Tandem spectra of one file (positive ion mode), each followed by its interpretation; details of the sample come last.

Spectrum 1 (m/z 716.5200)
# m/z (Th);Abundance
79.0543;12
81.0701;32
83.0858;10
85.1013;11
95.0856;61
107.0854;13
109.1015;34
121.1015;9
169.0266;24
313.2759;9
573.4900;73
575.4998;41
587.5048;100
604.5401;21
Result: phosphatidylethanolamine; PE 34:2; C39H74NO8P; [M+H]+. Eluted at 5.9 min.

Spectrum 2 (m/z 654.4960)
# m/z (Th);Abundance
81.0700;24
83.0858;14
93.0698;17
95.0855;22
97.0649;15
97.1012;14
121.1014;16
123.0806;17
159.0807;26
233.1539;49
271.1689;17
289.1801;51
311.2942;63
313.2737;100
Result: Ion C37H68NO8+, likely [M+NH4]+ of C37H64O8; structure open. Eluted at 6.0 min.

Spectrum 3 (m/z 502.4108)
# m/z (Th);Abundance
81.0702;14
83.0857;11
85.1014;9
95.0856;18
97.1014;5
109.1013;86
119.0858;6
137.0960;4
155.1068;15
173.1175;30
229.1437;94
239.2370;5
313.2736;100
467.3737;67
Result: Best ion formula, uncertain: C28H56NO6+. Eluted at 5.9 min.

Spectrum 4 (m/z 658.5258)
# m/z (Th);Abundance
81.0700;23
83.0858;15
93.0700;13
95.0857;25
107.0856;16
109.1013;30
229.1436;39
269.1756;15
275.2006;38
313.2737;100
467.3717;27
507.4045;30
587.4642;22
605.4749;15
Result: Ion C37H72NO8+, likely [M+NH4]+ of C37H68O8; structure open. Eluted at 5.8 min.

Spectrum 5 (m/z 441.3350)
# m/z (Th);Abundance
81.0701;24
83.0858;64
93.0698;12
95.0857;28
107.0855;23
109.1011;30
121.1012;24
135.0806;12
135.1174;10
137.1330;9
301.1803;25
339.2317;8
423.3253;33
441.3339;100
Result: Unassigned. Eluted at 5.6 min.

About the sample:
Organism or sample type: Cucumis melo
Acquired on: Q Exactive
Material: root, start section
Treatment: uninoculated control
Time: 5 days
Title: bacterized roots
